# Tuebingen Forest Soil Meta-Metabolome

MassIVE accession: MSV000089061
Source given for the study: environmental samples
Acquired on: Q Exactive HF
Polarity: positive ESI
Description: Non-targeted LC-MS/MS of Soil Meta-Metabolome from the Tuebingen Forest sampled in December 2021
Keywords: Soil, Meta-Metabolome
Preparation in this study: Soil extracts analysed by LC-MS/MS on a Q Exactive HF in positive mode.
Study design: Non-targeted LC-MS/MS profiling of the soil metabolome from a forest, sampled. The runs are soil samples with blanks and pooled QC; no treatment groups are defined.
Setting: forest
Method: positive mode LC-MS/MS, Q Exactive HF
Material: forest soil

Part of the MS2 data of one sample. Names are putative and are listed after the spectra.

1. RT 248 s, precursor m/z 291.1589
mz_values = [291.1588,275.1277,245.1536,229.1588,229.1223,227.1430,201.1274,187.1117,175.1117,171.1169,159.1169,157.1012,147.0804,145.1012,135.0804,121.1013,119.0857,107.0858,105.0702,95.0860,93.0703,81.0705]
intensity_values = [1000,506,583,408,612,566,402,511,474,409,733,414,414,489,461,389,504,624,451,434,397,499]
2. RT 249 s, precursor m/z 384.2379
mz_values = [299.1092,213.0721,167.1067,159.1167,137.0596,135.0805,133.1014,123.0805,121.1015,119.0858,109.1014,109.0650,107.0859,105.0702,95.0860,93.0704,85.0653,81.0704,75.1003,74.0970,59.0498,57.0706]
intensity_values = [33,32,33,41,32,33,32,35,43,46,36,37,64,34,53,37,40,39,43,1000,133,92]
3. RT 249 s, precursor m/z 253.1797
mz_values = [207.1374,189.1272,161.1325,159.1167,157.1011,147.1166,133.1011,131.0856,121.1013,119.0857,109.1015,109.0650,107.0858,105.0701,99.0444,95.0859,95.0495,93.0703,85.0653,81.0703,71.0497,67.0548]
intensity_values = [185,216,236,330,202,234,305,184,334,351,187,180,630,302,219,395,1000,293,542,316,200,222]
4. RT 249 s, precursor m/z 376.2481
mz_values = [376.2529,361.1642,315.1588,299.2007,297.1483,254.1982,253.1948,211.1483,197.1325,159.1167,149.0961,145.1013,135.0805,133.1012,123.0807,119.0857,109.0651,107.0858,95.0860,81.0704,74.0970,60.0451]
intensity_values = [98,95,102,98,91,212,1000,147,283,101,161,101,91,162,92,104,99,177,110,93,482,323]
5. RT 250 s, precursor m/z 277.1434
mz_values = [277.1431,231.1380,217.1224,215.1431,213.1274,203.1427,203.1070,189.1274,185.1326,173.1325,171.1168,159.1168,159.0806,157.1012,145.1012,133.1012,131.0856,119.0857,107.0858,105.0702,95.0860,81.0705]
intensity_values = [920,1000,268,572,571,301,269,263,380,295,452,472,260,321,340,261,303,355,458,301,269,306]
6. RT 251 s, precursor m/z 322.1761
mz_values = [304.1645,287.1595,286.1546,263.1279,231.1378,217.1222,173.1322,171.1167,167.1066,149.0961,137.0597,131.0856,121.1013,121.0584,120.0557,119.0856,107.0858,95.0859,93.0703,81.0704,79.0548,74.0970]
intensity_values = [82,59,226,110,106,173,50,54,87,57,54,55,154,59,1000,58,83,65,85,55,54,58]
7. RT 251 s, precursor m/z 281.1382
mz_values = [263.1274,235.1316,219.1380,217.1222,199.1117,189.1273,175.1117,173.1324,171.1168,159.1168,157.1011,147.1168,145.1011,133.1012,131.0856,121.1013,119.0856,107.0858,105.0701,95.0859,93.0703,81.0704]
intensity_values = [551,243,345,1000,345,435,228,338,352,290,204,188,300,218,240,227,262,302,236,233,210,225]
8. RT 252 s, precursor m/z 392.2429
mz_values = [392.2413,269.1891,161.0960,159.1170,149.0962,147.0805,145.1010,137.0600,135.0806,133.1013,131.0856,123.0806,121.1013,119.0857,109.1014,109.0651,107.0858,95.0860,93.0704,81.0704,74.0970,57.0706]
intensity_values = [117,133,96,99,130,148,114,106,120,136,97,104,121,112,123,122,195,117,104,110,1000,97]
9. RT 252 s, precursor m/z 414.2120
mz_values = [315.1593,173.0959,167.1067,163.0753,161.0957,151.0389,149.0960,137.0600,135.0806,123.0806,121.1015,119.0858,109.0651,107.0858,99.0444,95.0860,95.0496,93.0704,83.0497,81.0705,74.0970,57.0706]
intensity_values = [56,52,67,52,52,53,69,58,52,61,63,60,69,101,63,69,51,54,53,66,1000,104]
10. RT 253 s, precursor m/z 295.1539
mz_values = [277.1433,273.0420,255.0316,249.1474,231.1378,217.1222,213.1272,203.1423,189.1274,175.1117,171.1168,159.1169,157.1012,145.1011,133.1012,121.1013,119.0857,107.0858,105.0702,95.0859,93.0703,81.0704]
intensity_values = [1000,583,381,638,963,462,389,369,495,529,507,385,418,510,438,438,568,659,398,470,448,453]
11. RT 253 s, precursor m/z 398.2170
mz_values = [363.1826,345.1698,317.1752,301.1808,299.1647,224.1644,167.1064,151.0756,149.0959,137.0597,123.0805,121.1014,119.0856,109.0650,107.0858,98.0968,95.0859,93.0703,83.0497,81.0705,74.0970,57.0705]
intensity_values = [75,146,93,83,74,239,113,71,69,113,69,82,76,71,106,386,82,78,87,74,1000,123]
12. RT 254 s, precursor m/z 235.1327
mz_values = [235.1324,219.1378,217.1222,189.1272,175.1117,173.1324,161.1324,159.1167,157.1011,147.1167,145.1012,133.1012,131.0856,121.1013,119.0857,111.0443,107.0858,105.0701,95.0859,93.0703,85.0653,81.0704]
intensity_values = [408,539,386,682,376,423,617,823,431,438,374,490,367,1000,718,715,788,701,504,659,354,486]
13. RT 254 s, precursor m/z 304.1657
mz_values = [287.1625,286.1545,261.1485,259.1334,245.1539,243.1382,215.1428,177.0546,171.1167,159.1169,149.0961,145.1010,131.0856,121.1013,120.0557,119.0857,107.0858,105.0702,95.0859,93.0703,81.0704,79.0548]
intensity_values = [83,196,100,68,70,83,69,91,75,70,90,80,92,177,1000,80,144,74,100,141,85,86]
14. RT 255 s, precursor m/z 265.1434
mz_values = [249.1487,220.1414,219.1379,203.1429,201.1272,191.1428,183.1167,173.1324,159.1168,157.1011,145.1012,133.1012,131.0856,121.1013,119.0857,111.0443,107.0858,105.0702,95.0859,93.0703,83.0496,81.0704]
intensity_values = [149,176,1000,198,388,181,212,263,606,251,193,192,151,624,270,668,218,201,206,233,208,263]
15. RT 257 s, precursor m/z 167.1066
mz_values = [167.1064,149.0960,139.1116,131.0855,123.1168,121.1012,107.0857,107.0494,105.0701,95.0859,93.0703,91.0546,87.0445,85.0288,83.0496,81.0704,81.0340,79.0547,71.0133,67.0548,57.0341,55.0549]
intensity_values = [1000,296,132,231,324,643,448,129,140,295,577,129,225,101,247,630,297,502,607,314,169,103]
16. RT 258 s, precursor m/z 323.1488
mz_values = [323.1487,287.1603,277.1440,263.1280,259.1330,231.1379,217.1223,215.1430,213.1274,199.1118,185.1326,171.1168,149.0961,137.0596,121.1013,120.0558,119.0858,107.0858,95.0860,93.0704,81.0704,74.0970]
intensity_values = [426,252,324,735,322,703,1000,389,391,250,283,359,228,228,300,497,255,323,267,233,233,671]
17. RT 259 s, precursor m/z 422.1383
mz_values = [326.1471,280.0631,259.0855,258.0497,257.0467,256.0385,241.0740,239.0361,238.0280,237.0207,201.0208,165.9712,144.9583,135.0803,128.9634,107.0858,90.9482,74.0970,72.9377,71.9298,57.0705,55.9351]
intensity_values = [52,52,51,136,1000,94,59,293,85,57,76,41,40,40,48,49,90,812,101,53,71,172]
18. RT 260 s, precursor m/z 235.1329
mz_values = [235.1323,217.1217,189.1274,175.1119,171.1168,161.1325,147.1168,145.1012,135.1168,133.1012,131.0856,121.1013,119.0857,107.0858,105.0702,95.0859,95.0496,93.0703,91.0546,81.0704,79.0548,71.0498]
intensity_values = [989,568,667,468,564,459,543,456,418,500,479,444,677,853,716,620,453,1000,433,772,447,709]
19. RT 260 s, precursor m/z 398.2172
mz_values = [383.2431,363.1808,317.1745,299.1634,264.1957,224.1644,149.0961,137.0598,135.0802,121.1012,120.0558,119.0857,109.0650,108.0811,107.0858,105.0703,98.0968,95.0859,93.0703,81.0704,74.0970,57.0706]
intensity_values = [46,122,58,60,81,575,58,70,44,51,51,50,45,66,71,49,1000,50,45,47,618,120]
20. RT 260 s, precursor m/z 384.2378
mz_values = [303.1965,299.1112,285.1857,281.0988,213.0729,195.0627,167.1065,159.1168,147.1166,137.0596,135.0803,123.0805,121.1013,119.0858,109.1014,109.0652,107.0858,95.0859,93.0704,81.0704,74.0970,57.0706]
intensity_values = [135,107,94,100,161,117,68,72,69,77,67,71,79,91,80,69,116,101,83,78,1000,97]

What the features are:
1 (291.1589): Composition C17H23O4+; not identified further.
Peak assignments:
- 291.1588: C17H23O4+ precursor
- 275.1277: C16H19O4+
- 245.1536: C16H21O2+
- 229.1588: C16H21O+
- 229.1223: C15H17O2+
- 227.1430: C16H19O+
- 201.1274: C14H17O+
- 187.1117: C13H15O+
- 175.1117: C12H15O+
- 171.1169: C13H15+
- 157.1012: C12H13+
- 119.0857: C9H11+
- 107.0858: C8H11+
- 105.0702: C8H9+
- 95.0860: C7H11+
- 93.0703: C7H9+
- 81.0705: C6H9+
2 (384.2379): Composition C20H34NO6+; not identified further.
Peak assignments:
- 119.0858: C9H11+
- 107.0859: C8H11+
- 95.0860: C7H11+
- 85.0653: C5H9O+
- 59.0498: C3H7O+
- 57.0706: C4H9+
3 (253.1797): Composition C15H25O3+; not identified further.
Peak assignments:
- 189.1272: C13H17O+
- 161.1325: C12H17+
- 157.1011: C12H13+
- 147.1166: C11H15+
- 119.0857: C9H11+
- 109.1015: C8H13+
- 109.0650: C7H9O+
- 107.0858: C8H11+
- 105.0701: C8H9+
- 99.0444: C5H7O2+
- 95.0859: C7H11+
- 95.0495: C6H7O+
- 93.0703: C7H9+
- 85.0653: C5H9O+
- 81.0703: C6H9+
- 71.0497: C4H7O+
- 67.0548: C5H7+
4 (376.2481): Composition C22H34NO4+; not identified further.
Peak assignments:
- 376.2529: C22H34NO4+ precursor
- 299.2007: C20H27O2+
- 253.1948: C19H25+
- 211.1483: C16H19+
- 197.1325: C15H17+
- 119.0857: C9H11+
- 109.0651: C7H9O+
- 107.0858: C8H11+
- 95.0860: C7H11+
- 81.0704: C6H9+
5 (277.1434): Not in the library, but it fragments like parthenolide (C=C1C(=O)OC2C1CCC(C)=CCCC1(C)OC21) offset by +27.9949 = +CO. So [M+H]+ of C16H20O4. Treat the relationship as a lead only. May be an in-source fragment of 10.
Peak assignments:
- 277.1431: C16H21O4+ precursor
- 231.1380: C15H19O2+
- 217.1224: C14H17O2+
- 215.1431: C15H19O+
- 213.1274: C15H17O+
- 203.1427: C14H19O+
- 203.1070: C13H15O2+
- 189.1274: C13H17O+
- 185.1326: C14H17+
- 171.1168: C13H15+
- 159.0806: C11H11O+
- 157.1012: C12H13+
- 119.0857: C9H11+
- 107.0858: C8H11+
- 105.0702: C8H9+
- 95.0860: C7H11+
- 81.0705: C6H9+
6 (322.1761): Best ion formula, uncertain: C16H24N3O4+.
Peak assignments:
- 263.1279: C15H19O4+
- 231.1378: C15H19O2+
- 217.1222: C14H17O2+
- 173.1322: C13H17+
- 171.1167: C13H15+
- 167.1066: C10H15O2+
- 137.0597: C8H9O2+
- 120.0557: C6H6N3+
- 119.0856: C9H11+
- 107.0858: C8H11+
- 95.0859: C7H11+
- 93.0703: C7H9+
- 81.0704: C6H9+
- 79.0548: C6H7+
- 74.0970: C4H12N+
7 (281.1382): Ion C15H21O5+, likely [M+H]+ of C15H20O5; structure open.
Peak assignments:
- 263.1274: C15H19O4+
- 219.1380: C14H19O2+
- 217.1222: C14H17O2+
- 199.1117: C14H15O+
- 189.1273: C13H17O+
- 175.1117: C12H15O+
- 173.1324: C13H17+
- 171.1168: C13H15+
- 157.1011: C12H13+
- 147.1168: C11H15+
- 119.0856: C9H11+
- 107.0858: C8H11+
- 105.0701: C8H9+
- 95.0859: C7H11+
- 93.0703: C7H9+
- 81.0704: C6H9+
8 (392.2429): Composition C22H34NO5+; not identified further.
Peak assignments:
- 392.2413: C22H34NO5+ precursor
- 161.0960: C11H13O+
- 137.0600: C8H9O2+
- 119.0857: C9H11+
- 109.1014: C8H13+
- 109.0651: C7H9O+
- 107.0858: C8H11+
- 95.0860: C7H11+
- 93.0704: C7H9+
- 81.0704: C6H9+
- 74.0970: C4H12N+
- 57.0706: C4H9+
9 (414.2120): Composition C20H32NO8+; not identified further.
Peak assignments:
- 315.1593: C19H23O4+
- 173.0959: C12H13O+
- 167.1067: C10H15O2+
- 163.0753: C10H11O2+
- 161.0957: C11H13O+
- 151.0389: C8H7O3+
- 137.0600: C8H9O2+
- 119.0858: C9H11+
- 109.0651: C7H9O+
- 107.0858: C8H11+
- 99.0444: C5H7O2+
- 95.0860: C7H11+
- 95.0496: C6H7O+
- 93.0704: C7H9+
- 83.0497: C5H7O+
- 81.0705: C6H9+
- 57.0706: C4H9+
10 (295.1539): Ion C16H23O5+, likely [M+H]+ of C16H22O5; structure open.
Chance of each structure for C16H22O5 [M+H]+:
- 8% Oidiolactone e, CC1(C(=O)O)CCCC2(C)C3CC(=O)OCC3(O)C=CC12
- 6% CC1CCC2C(C)C(=O)OC3OC4(C)CCC1C32C(=O)O4
- 5% CC1=C(C=O)OC2OC3(C)CCC4C(C)CCC1C24OO3
- 81% something else
Peak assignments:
- 277.1433: C16H21O4+
- 231.1378: C15H19O2+
- 217.1222: C14H17O2+
- 213.1272: C15H17O+
- 189.1274: C13H17O+
- 175.1117: C12H15O+
- 171.1168: C13H15+
- 157.1012: C12H13+
- 119.0857: C9H11+
- 107.0858: C8H11+
- 105.0702: C8H9+
- 95.0859: C7H11+
- 93.0703: C7H9+
- 81.0704: C6H9+
11 (398.2170): Composition C20H32NO7+; not identified further.
Peak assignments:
- 345.1698: C20H25O5+
- 317.1752: C19H25O4+
- 301.1808: C19H25O3+
- 299.1647: C19H23O3+
- 224.1644: C13H22NO2+
- 167.1064: C10H15O2+
- 151.0756: C9H11O2+
- 137.0597: C8H9O2+
- 119.0856: C9H11+
- 109.0650: C7H9O+
- 107.0858: C8H11+
- 95.0859: C7H11+
- 93.0703: C7H9+
- 83.0497: C5H7O+
- 81.0705: C6H9+
- 57.0705: C4H9+
12 (235.1327): Composition C14H19O3+; not identified further. May be an in-source fragment of 7.
Peak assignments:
- 235.1324: C14H19O3+ precursor
- 217.1222: C14H17O2+
- 189.1272: C13H17O+
- 175.1117: C12H15O+
- 173.1324: C13H17+
- 161.1324: C12H17+
- 157.1011: C12H13+
- 147.1167: C11H15+
- 119.0857: C9H11+
- 111.0443: C6H7O2+
- 107.0858: C8H11+
- 105.0701: C8H9+
- 95.0859: C7H11+
- 93.0703: C7H9+
- 85.0653: C5H9O+
- 81.0704: C6H9+
13 (304.1657): Best ion formula, uncertain: C16H22N3O3+.
Peak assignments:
- 215.1428: C15H19O+
- 177.0546: C10H9O3+
- 171.1167: C13H15+
- 120.0557: C6H6N3+
- 119.0857: C9H11+
- 107.0858: C8H11+
- 105.0702: C8H9+
- 95.0859: C7H11+
- 93.0703: C7H9+
- 81.0704: C6H9+
- 79.0548: C6H7+
14 (265.1434): Ion C15H21O4+, likely [M+H]+ of C15H20O4; structure open.
Chance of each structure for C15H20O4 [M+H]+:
- 8% Burrodin, C=C1C(=O)OC2CC(C)C3C(O)CC(=O)C3(C)CC12
- 5% C=C1C(=O)OCC1CC=C(C)CC1CC(C)C(=O)O1
- 87% something else
Peak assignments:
- 219.1379: C14H19O2+
- 203.1429: C14H19O+
- 201.1272: C14H17O+
- 191.1428: C13H19O+
- 183.1167: C14H15+
- 173.1324: C13H17+
- 157.1011: C12H13+
- 119.0857: C9H11+
- 111.0443: C6H7O2+
- 107.0858: C8H11+
- 105.0702: C8H9+
- 95.0859: C7H11+
- 93.0703: C7H9+
- 83.0496: C5H7O+
- 81.0704: C6H9+
15 (167.1066): Composition C10H15O2+; not identified further.
Peak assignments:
- 167.1064: C10H15O2+ precursor
- 139.1116: C9H15O+
- 123.1168: C9H15+
- 107.0857: C8H11+
- 107.0494: C7H7O+
- 105.0701: C8H9+
- 95.0859: C7H11+
- 93.0703: C7H9+
- 91.0546: C7H7+
- 87.0445: C4H7O2+
- 85.0288: C4H5O2+
- 83.0496: C5H7O+
- 81.0704: C6H9+
- 81.0340: C5H5O+
- 79.0547: C6H7+
- 71.0133: C3H3O2+
- 67.0548: C5H7+
- 57.0341: C3H5O+
- 55.0549: C4H7+
16 (323.1488): Ion C17H23O6+, likely [M+H]+ of C17H22O6; structure open.
Peak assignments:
- 323.1487: C17H23O6+ precursor
- 277.1440: C16H21O4+
- 263.1280: C15H19O4+
- 259.1330: C16H19O3+
- 231.1379: C15H19O2+
- 217.1223: C14H17O2+
- 215.1430: C15H19O+
- 213.1274: C15H17O+
- 199.1118: C14H15O+
- 185.1326: C14H17+
- 171.1168: C13H15+
- 137.0596: C8H9O2+
- 119.0858: C9H11+
- 107.0858: C8H11+
- 95.0860: C7H11+
- 93.0704: C7H9+
- 81.0704: C6H9+
17 (422.1383): Unassigned.
18 (235.1329): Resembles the [M+H-H2O]+ spectrum of artemisinin (CC1CCC2C(C)C(=O)OC3OC4(C)CCC1C32OO4, m/z 265.1434); the precursor differs by -CH2O. Ion formula C14H19O3+. The formula is firmer than the structure.
Peak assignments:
- 235.1323: C14H19O3+ precursor
- 189.1274: C13H17O+
- 175.1119: C12H15O+
- 171.1168: C13H15+
- 161.1325: C12H17+
- 147.1168: C11H15+
- 119.0857: C9H11+
- 107.0858: C8H11+
- 105.0702: C8H9+
- 95.0859: C7H11+
- 95.0496: C6H7O+
- 93.0703: C7H9+
- 91.0546: C7H7+
- 81.0704: C6H9+
- 79.0548: C6H7+
- 71.0498: C4H7O+
19 (398.2172): Composition C20H32NO7+; not identified further.
Peak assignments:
- 363.1808: C20H27O6+
- 317.1745: C19H25O4+
- 264.1957: C16H26NO2+
- 224.1644: C13H22NO2+
- 137.0598: C8H9O2+
- 119.0857: C9H11+
- 109.0650: C7H9O+
- 107.0858: C8H11+
- 105.0703: C8H9+
- 95.0859: C7H11+
- 93.0703: C7H9+
- 81.0704: C6H9+
- 57.0706: C4H9+
20 (384.2378): Composition C20H34NO6+; not identified further.
Peak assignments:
- 303.1965: C19H27O3+
- 285.1857: C19H25O2+
- 167.1065: C10H15O2+
- 147.1166: C11H15+
- 137.0596: C8H9O2+
- 119.0858: C9H11+
- 109.1014: C8H13+
- 109.0652: C7H9O+
- 107.0858: C8H11+
- 95.0859: C7H11+
- 93.0704: C7H9+
- 81.0704: C6H9+
- 57.0706: C4H9+
